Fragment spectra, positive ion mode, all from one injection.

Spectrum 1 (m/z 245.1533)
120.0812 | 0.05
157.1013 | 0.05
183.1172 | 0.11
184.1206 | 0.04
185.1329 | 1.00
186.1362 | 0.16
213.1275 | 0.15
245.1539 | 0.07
Composition C16H21O2+; not identified further. (p = 1.00). Eluted at 11.3 min.
Peak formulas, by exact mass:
  157.1013 C12H13+ loss of C4H8O2
  183.1172 C14H15+ loss of C2H6O2
  185.1329 C14H17+ loss of C2H4O2
  213.1275 C15H17O+ loss of CH4O
  245.1539 precursor

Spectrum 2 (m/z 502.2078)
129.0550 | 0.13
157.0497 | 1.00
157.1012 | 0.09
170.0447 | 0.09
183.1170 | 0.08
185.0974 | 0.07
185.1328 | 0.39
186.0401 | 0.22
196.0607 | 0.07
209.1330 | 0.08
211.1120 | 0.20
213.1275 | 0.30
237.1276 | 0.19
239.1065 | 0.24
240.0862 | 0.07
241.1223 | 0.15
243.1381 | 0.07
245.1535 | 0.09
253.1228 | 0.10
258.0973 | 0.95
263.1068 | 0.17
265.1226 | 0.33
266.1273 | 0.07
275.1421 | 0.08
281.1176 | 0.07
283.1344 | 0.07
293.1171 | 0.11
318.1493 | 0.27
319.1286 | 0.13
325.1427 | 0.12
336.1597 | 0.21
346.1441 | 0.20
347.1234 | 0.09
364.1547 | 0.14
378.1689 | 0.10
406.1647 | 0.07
Ion C26H32NO9+, likely [M+H]+ of C26H31NO9; structure open. (p = 0.97). Eluted at 11.3 min.
Peak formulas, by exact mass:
  129.0550 C6H9O3+
  157.0497 C7H9O4+
  157.1012 C12H13+
  170.0447 C7H8NO4+
  183.1170 C14H15+
  185.0974 C13H13O+
  185.1328 C14H17+
  186.0401 C7H8NO5+
  196.0607 C9H10NO4+
  209.1330 C16H17+
  211.1120 C15H15O+
  213.1275 C15H17O+
  237.1276 C17H17O+
  239.1065 C16H15O2+
  241.1223 C16H17O2+
  243.1381 C16H19O2+
  245.1535 C16H21O2+
  253.1228 C17H17O2+
  258.0973 C11H16NO6+
  263.1068 C18H15O2+
  265.1226 C18H17O2+
  281.1176 C18H17O3+
  283.1344 C18H19O3+
  293.1171 C19H17O3+
  318.1493 C21H20NO2+
  319.1286 C13H21NO8+•
  336.1597 C21H22NO3+
  364.1547 C22H22NO4+
  378.1689 C20H26O7+•
  406.1647 C24H24NO5+ loss of C2H8O4

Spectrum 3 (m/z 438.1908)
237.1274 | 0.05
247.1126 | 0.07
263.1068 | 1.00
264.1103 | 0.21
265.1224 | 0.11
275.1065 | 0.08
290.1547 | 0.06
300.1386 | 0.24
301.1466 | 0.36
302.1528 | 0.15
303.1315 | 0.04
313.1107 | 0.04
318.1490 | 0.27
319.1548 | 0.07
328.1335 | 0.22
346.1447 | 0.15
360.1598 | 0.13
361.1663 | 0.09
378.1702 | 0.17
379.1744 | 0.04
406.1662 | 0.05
Ion C25H28NO6+, likely [M+H]+ of C25H27NO6; structure open. (p = 0.76). Eluted at 11.5 min.
Peak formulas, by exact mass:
  237.1274 C17H17O+
  247.1126 C18H15O+
  263.1068 C18H15O2+
  265.1224 C18H17O2+
  275.1065 C19H15O2+
  290.1547 C20H20NO+
  300.1386 C21H18NO+
  301.1466 C21H19NO+•
  318.1490 C21H20NO2+
  328.1335 C22H18NO2+
  346.1447 C22H20NO3+ loss of C3H8O3
  360.1598 C23H22NO3+ loss of C2H6O3
  361.1663 C20H25O6+ loss of C5H3N
  378.1702 C23H24NO4+ loss of C2H4O2
  406.1662 C24H24NO5+ loss of CH4O

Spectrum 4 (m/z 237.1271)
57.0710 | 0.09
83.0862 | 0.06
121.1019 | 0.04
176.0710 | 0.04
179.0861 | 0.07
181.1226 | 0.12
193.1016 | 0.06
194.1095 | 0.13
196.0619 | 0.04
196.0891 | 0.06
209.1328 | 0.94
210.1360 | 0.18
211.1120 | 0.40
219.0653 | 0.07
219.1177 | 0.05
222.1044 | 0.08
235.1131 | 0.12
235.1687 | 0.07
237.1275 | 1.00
Best ion formula, uncertain: C17H17O+. (p = 0.80). Eluted at 11.3 min.
Peak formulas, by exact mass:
  57.0710 C4H9+
  83.0862 C6H11+
  121.1019 C9H13+
  179.0861 C14H11+ loss of C3H6O
  193.1016 C15H13+ loss of C2H4O
  194.1095 C15H14+•
  209.1328 C16H17+ loss of CO
  211.1120 C15H15O+ loss of C2H2
  219.1177 C17H15+ loss of H2O
  237.1275 precursor

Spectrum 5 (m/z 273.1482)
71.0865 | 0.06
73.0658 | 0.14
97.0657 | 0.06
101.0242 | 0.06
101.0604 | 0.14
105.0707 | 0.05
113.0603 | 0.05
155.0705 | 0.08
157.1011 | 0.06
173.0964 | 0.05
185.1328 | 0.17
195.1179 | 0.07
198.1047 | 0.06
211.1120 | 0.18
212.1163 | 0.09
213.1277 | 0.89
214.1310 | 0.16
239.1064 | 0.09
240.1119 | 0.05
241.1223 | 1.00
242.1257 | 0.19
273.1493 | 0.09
Composition C17H21O3+; not identified further. (p = 0.99). Eluted at 11.4 min.
Peak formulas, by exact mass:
  71.0865 C5H11+
  73.0658 C4H9O+
  97.0657 C6H9O+
  101.0242 C4H5O3+
  101.0604 C5H9O2+
  105.0707 C8H9+
  113.0603 C6H9O2+
  155.0705 C8H11O3+
  157.1011 C12H13+
  173.0964 C12H13O+
  185.1328 C14H17+ loss of C3H4O3
  195.1179 C15H15+ loss of C2H6O3
  211.1120 C15H15O+ loss of C2H6O2
  213.1277 C15H17O+ loss of C2H4O2
  239.1064 C16H15O2+ loss of CH6O
  241.1223 C16H17O2+ loss of CH4O
  273.1493 precursor

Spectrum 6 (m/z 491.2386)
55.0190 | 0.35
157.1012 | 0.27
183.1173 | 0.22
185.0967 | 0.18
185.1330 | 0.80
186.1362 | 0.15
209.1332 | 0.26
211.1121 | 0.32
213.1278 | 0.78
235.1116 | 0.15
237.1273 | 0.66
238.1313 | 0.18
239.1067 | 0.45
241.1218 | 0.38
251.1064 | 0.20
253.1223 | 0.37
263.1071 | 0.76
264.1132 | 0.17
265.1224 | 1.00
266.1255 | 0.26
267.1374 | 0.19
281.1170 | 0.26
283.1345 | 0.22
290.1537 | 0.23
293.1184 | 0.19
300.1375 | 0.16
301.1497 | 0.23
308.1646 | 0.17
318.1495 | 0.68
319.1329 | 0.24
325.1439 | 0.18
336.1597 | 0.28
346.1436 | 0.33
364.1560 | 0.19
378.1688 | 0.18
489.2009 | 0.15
Ion C25H35N2O8+, likely [M+NH4]+ of C25H31NO8; structure open. (p = 0.97). Eluted at 11.4 min.
Candidates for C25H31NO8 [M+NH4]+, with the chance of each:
  CC=C(C=C(C)C=C(C)C=CC=C(C)C(=O)C12OC1C(O)(CCOC(C)=O)NC2=O)C(=O)OC (in silico) (12%)
  none of these (88%)
Peak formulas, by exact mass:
  55.0190 C3H3O+
  157.1012 C12H13+
  183.1173 C14H15+
  185.0967 C13H13O+
  185.1330 C14H17+
  209.1332 C16H17+
  211.1121 C15H15O+
  213.1278 C15H17O+
  235.1116 C17H15O+
  237.1273 C17H17O+
  239.1067 C16H15O2+
  251.1064 C17H15O2+
  253.1223 C17H17O2+
  263.1071 C18H15O2+
  265.1224 C18H17O2+
  281.1170 C18H17O3+
  283.1345 C18H19O3+
  290.1537 C17H22O4+•
  300.1375 C18H20O4+•
  308.1646 C20H22NO2+
  325.1439 C20H21O4+
  346.1436 C22H20NO3+
  364.1560 C22H22NO4+
  378.1688 C20H26O7+•

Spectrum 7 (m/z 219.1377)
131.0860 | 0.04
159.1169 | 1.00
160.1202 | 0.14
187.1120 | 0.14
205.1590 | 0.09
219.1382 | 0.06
Composition C14H19O2+; not identified further. (p = 1.00). Eluted at 11.4 min.
Peak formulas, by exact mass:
  131.0860 C10H11+ loss of C4H8O2
  159.1169 C12H15+ loss of C2H4O2
  187.1120 C13H15O+ loss of CH4O
  219.1382 precursor

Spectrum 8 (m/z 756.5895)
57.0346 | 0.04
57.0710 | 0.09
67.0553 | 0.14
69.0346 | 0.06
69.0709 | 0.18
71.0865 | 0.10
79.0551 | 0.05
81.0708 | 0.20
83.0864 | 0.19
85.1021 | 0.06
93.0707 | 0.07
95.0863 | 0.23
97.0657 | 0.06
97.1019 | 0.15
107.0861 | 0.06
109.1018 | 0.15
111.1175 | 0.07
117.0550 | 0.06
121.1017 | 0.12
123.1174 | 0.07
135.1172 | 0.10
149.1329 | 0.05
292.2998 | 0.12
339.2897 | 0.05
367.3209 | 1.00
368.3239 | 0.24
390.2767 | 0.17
Ion C43H83NO7P+, likely [M+H]+ of C43H82NO7P; structure open. Likely class: Glycerophospholipids. (p = 0.98). Eluted at 11.4 min.
Peak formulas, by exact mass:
  57.0346 C3H5O+
  57.0710 C4H9+
  67.0553 C5H7+
  69.0346 C4H5O+
  69.0709 C5H9+
  71.0865 C5H11+
  79.0551 C6H7+
  81.0708 C6H9+
  83.0864 C6H11+
  85.1021 C6H13+
  93.0707 C7H9+
  95.0863 C7H11+
  97.0657 C6H9O+
  97.1019 C7H13+
  107.0861 C8H11+
  109.1018 C8H13+
  111.1175 C8H15+
  117.0550 C5H9O3+
  121.1017 C9H13+
  123.1174 C9H15+
  135.1172 C10H15+
  149.1329 C11H17+
  292.2998 C20H38N+
  339.2897 C21H39O3+
  367.3209 C23H43O3+
  390.2767 C20H41NO4P+

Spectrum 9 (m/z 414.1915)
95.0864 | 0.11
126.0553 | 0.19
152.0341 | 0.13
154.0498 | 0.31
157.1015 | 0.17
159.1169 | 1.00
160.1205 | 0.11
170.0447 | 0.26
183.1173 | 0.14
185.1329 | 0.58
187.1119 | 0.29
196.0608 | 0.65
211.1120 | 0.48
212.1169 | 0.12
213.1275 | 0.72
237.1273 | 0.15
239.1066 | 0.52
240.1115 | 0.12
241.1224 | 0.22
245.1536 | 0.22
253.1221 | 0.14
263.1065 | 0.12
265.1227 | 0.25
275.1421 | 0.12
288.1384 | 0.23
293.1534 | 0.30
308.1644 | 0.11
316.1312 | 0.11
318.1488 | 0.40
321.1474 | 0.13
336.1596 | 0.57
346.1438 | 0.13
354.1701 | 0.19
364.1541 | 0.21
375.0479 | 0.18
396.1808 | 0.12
Ion C23H28NO6+, likely [M+H]+ of C23H27NO6; structure open. (p = 0.86). Eluted at 11.3 min.
Peak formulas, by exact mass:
  95.0864 C7H11+
  126.0553 C6H8NO2+
  152.0341 C7H6NO3+
  154.0498 C7H8NO3+
  157.1015 C12H13+
  159.1169 C12H15+
  170.0447 C7H8NO4+
  183.1173 C14H15+
  185.1329 C14H17+
  187.1119 C13H15O+
  196.0608 C9H10NO4+
  211.1120 C15H15O+
  213.1275 C15H17O+
  237.1273 C17H17O+
  239.1066 C16H15O2+
  241.1224 C16H17O2+
  245.1536 C16H21O2+
  253.1221 C17H17O2+
  263.1065 C18H15O2+
  265.1227 C18H17O2+
  288.1384 C20H18NO+
  293.1534 C20H21O2+
  308.1644 C20H22NO2+
  316.1312 C18H20O5+•
  318.1488 C21H20NO2+ loss of C2H8O4
  336.1596 C21H22NO3+ loss of C2H6O3
  346.1438 C22H20NO3+ loss of CH8O3
  354.1701 C21H24NO4+ loss of C2H4O2
  364.1541 C22H22NO4+ loss of CH6O2
  396.1808 C23H26NO5+ loss of H2O

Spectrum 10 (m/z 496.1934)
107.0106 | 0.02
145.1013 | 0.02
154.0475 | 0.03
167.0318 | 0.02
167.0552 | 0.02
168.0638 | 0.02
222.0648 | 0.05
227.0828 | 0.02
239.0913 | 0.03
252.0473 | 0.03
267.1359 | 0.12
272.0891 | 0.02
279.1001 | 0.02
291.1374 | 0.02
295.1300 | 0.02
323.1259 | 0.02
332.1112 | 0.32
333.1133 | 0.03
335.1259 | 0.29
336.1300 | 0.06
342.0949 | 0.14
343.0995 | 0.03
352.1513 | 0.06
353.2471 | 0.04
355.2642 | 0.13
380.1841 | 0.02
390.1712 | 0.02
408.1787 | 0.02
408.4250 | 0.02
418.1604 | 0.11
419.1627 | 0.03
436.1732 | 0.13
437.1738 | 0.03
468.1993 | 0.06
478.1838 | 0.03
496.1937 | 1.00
Ion C25H31NNaO8+, likely [M+Na]+ of C25H31NO8; structure open. (p = 0.95). Eluted at 11.4 min.
Peak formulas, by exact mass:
  107.0106 C4H4NaO2+
  145.1013 C11H13+
  154.0475 C5H9NNaO3+
  167.0318 C6H8NaO4+
  167.0552 C5H11O6+
  168.0638 C6H11NNaO3+
  239.0913 C12H15O5+
  267.1359 C16H20NaO2+
  272.0891 C13H15NNaO4+
  279.1001 C16H16NaO3+
  291.1374 C18H20NaO2+
  323.1259 C18H20NaO4+
  332.1112 C15H19NNaO6+
  335.1259 C19H20NaO4+
  342.0949 C16H17NNaO6+
  352.1513 C16H25NaO7+•
  380.1841 C21H27NNaO4+
  390.1712 C24H24NO4+
  408.1787 C22H27NNaO5+ loss of C3H4O3
  418.1604 C20H27NaO8+•
  436.1732 C23H27NNaO6+ loss of C2H4O2
  468.1993 C24H31NNaO7+ loss of CO
  478.1838 C25H29NNaO7+ loss of H2O
  496.1937 precursor

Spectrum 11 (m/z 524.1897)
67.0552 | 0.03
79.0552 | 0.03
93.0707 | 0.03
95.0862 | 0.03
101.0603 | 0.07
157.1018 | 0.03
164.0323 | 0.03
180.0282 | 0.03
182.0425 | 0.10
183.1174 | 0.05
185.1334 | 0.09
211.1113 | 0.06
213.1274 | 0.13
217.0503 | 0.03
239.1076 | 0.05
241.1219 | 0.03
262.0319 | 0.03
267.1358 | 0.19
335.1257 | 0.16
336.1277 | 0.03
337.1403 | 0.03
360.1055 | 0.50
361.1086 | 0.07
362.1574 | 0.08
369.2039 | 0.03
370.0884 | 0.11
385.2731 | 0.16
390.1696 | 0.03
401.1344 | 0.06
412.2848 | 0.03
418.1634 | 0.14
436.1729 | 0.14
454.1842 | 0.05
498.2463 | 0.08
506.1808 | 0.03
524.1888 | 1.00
Ion C26H31NNaO9+, likely [M+Na]+ of C26H31NO9; structure open. This ion alone may not settle the call. (p = 0.90). Eluted at 11.3 min.
Peak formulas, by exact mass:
  67.0552 C5H7+
  79.0552 C6H7+
  93.0707 C7H9+
  95.0862 C7H11+
  101.0603 C5H9O2+
  157.1018 C12H13+
  164.0323 C6H7NNaO3+
  180.0282 C6H7NNaO4+
  182.0425 C6H9NNaO4+
  183.1174 C14H15+
  185.1334 C14H17+
  213.1274 C15H17O+
  217.0503 C12H9O4+
  239.1076 C16H15O2+
  241.1219 C14H18NaO2+
  267.1358 C16H20NaO2+
  335.1257 C19H20NaO4+
  360.1055 C16H19NNaO7+
  362.1574 C17H25NNaO6+
  418.1634 C23H25NNaO5+
  454.1842 C23H29NNaO7+ loss of C3H2O2
  506.1808 C26H29NNaO8+ loss of H2O
  524.1888 precursor

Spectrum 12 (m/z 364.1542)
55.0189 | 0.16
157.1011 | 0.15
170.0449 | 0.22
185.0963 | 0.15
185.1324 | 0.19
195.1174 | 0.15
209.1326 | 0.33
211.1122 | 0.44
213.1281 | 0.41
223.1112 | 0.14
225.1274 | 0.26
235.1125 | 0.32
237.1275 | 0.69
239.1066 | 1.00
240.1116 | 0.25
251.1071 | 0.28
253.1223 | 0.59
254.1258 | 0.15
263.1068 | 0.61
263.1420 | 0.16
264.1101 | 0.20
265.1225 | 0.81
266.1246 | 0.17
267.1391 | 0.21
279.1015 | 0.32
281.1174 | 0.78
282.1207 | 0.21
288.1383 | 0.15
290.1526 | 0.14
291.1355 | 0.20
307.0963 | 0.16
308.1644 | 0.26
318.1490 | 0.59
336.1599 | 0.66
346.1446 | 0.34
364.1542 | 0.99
Composition C22H22NO4+; not identified further. (p = 0.98) May be an in-source fragment of scan 9. Eluted at 11.3 min.
Peak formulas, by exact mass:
  55.0189 C3H3O+
  157.1011 C12H13+
  170.0449 C7H8NO4+
  185.0963 C13H13O+
  185.1324 C14H17+
  195.1174 C15H15+
  209.1326 C16H17+
  211.1122 C15H15O+
  213.1281 C15H17O+
  225.1274 C16H17O+
  235.1125 C17H15O+
  237.1275 C17H17O+
  239.1066 C16H15O2+
  251.1071 C17H15O2+
  253.1223 C17H17O2+
  263.1068 C18H15O2+
  265.1225 C18H17O2+ loss of C4H5NO2
  267.1391 C18H19O2+ loss of C4H3NO2
  279.1015 C18H15O3+ loss of C4H7NO
  281.1174 C18H17O3+ loss of C4H5NO
  288.1383 C20H18NO+ loss of C2H4O3
  307.0963 C19H15O4+ loss of C3H7N
  308.1644 C20H22NO2+ loss of C2O2
  318.1490 C21H20NO2+ loss of CH2O2
  336.1599 C21H22NO3+ loss of CO
  346.1446 C22H20NO3+ loss of H2O
  364.1542 precursor

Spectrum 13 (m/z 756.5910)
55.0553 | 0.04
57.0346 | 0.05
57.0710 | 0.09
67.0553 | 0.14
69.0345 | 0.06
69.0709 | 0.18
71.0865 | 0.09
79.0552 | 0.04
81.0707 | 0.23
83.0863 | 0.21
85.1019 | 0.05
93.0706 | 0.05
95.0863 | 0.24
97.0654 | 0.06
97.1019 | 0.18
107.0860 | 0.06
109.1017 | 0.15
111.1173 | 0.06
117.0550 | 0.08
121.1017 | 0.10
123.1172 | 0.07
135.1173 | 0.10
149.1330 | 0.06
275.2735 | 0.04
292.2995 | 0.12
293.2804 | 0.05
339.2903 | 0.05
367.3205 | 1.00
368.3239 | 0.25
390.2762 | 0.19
Composition C43H83NO7P+; not identified further. (p = 0.98). Eluted at 11.2 min.
Peak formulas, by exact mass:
  55.0553 C4H7+
  57.0346 C3H5O+
  57.0710 C4H9+
  67.0553 C5H7+
  69.0345 C4H5O+
  69.0709 C5H9+
  71.0865 C5H11+
  79.0552 C6H7+
  81.0707 C6H9+
  83.0863 C6H11+
  85.1019 C6H13+
  93.0706 C7H9+
  95.0863 C7H11+
  97.0654 C6H9O+
  97.1019 C7H13+
  107.0860 C8H11+
  109.1017 C8H13+
  111.1173 C8H15+
  117.0550 C5H9O3+
  121.1017 C9H13+
  123.1172 C9H15+
  135.1173 C10H15+
  149.1330 C11H17+
  275.2735 C20H35+
  339.2903 C21H39O3+
  367.3205 C23H43O3+
  390.2762 C24H38O4+•

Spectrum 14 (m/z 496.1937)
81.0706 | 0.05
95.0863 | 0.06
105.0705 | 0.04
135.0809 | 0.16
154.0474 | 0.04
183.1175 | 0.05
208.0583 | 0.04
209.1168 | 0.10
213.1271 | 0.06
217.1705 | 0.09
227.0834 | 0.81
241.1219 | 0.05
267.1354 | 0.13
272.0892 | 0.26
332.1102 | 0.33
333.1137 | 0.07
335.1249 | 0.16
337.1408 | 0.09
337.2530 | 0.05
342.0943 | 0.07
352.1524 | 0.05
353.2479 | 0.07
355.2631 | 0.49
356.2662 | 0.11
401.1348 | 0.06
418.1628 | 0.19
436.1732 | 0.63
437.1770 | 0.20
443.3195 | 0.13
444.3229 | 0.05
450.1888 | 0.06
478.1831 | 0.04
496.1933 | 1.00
Ion C25H31NNaO8+, likely [M+Na]+ of C25H31NO8; structure open. (p = 0.90). Eluted at 11.2 min.
Peak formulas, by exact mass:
  81.0706 C6H9+
  95.0863 C7H11+
  105.0705 C8H9+
  135.0809 C9H11O+
  154.0474 C5H9NNaO3+
  183.1175 C14H15+
  208.0583 C8H11NNaO4+
  241.1219 C14H18NaO2+
  267.1354 C16H20NaO2+
  272.0892 C13H15NNaO4+
  332.1102 C15H19NNaO6+
  337.1408 C19H22NaO4+
  352.1524 C19H23NNaO4+
  418.1628 C23H25NNaO5+ loss of C2H6O3
  436.1732 C23H27NNaO6+ loss of C2H4O2
  450.1888 C24H29NNaO6+ loss of CH2O2
  496.1933 precursor

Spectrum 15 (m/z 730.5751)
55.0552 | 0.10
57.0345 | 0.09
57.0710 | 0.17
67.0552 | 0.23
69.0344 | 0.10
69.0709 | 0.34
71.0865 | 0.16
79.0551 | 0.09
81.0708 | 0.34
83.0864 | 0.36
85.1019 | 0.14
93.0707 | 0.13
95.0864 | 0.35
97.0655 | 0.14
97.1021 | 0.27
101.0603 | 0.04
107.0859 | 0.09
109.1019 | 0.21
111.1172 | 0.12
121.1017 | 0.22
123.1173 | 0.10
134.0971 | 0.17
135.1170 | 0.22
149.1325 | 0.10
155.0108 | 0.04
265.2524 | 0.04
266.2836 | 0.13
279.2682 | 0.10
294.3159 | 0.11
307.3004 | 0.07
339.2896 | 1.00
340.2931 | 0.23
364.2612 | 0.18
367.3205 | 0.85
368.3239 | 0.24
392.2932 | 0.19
Composition C41H81NO7P+; not identified further. Likely class: Glycerophospholipids. (p = 1.00). Eluted at 11.3 min.
Peak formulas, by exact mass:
  55.0552 C4H7+
  57.0345 C3H5O+
  57.0710 C4H9+
  67.0552 C5H7+
  69.0344 C4H5O+
  69.0709 C5H9+
  71.0865 C5H11+
  79.0551 C6H7+
  81.0708 C6H9+
  83.0864 C6H11+
  85.1019 C6H13+
  93.0707 C7H9+
  95.0864 C7H11+
  97.0655 C6H9O+
  97.1021 C7H13+
  101.0603 C5H9O2+
  107.0859 C8H11+
  109.1019 C8H13+
  111.1172 C8H15+
  121.1017 C9H13+
  123.1173 C9H15+
  134.0971 C9H12N+
  135.1170 C10H15+
  149.1325 C11H17+
  155.0108 C3H8O5P+
  265.2524 C18H33O+
  279.2682 C19H35O+
  294.3159 C20H40N+
  307.3004 C21H39O+
  339.2896 C21H39O3+
  364.2612 C18H39NO4P+
  367.3205 C23H43O3+
  392.2932 C20H43NO4P+

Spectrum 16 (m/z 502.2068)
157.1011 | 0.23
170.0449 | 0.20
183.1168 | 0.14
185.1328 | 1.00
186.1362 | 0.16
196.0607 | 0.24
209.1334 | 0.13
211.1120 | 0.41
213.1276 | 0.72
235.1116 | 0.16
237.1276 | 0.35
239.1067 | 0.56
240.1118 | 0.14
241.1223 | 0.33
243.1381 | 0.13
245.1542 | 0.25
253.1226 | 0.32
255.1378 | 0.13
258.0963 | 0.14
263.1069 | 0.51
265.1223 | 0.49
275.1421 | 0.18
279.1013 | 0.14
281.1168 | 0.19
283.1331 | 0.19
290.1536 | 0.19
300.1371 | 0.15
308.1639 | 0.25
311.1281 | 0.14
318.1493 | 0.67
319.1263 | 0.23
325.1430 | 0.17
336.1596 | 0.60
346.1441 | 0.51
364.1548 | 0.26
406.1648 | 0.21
Ion C26H32NO9+, likely [M+H]+ of C26H31NO9; structure open. (p = 0.95). Eluted at 11.5 min.
Peak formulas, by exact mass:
  157.1011 C12H13+
  170.0449 C7H8NO4+
  183.1168 C14H15+
  185.1328 C14H17+
  196.0607 C9H10NO4+
  209.1334 C16H17+
  211.1120 C15H15O+
  213.1276 C15H17O+
  235.1116 C17H15O+
  237.1276 C17H17O+
  239.1067 C16H15O2+
  241.1223 C16H17O2+
  243.1381 C16H19O2+
  245.1542 C16H21O2+
  253.1226 C17H17O2+
  255.1378 C17H19O2+
  263.1069 C18H15O2+
  265.1223 C18H17O2+
  279.1013 C18H15O3+
  283.1331 C18H19O3+
  290.1536 C17H22O4+•
  300.1371 C18H20O4+•
  308.1639 C17H24O5+•
  311.1281 C19H19O4+
  318.1493 C21H20NO2+
  319.1263 C13H21NO8+•
  336.1596 C21H22NO3+
  364.1548 C22H22NO4+
  406.1648 C24H24NO5+ loss of C2H8O4

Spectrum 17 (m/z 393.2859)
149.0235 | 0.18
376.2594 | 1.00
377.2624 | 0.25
Best ion formula, uncertain: C21H37N4O3+. (p = 0.64). Eluted at 11.4 min.
Candidates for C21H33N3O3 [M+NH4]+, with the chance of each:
  CC(C)(C)C(=O)Nc1cc(NC(=O)C(C)(C)C)cc(NC(=O)C(C)(C)C)c1 (25%)
  none of these (75%)
Peak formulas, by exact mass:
  149.0235 C8H5O3+
  376.2594 C21H34N3O3+ loss of NH3

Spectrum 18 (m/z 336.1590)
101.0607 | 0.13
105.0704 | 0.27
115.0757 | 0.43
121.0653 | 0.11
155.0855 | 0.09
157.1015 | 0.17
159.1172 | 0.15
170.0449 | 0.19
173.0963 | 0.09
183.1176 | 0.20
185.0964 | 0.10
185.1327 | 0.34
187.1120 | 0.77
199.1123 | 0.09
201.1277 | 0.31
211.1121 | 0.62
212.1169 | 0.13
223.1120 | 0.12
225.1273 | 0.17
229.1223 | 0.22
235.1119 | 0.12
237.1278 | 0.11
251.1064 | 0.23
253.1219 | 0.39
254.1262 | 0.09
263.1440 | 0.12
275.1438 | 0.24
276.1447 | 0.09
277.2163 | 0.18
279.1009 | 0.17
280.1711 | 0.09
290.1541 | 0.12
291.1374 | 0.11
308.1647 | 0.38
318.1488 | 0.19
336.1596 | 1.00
Composition C21H22NO3+; not identified further. (p = 0.99). Eluted at 11.3 min.
Peak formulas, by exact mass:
  101.0607 C5H9O2+
  105.0704 C8H9+
  115.0757 C6H11O2+
  121.0653 C8H9O+
  155.0855 C12H11+
  157.1015 C12H13+
  159.1172 C12H15+
  173.0963 C12H13O+
  183.1176 C14H15+
  185.0964 C13H13O+
  185.1327 C14H17+
  187.1120 C13H15O+
  199.1123 C14H15O+
  201.1277 C14H17O+
  211.1121 C15H15O+
  223.1120 C16H15O+
  225.1273 C16H17O+
  229.1223 C15H17O2+
  235.1119 C17H15O+
  237.1278 C17H17O+ loss of C4H5NO2
  251.1064 C17H15O2+ loss of C4H7NO
  263.1440 C19H19O+ loss of C2H3NO2
  275.1438 C20H19O+ loss of CH3NO2
  280.1711 C19H22NO+ loss of C2O2
  290.1541 C20H20NO+ loss of CH2O2
  308.1647 C20H22NO2+ loss of CO
  318.1488 C21H20NO2+ loss of H2O
  336.1596 precursor

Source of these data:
Organism: Fusarium fujikuroi
MS platform: Q Exactive
Treatment: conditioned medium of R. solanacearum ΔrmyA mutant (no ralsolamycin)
Medium: low-nitrogen ICI medium (6 mM NH4NO3)
Material: culture extract
Project: Fusarium
MassIVE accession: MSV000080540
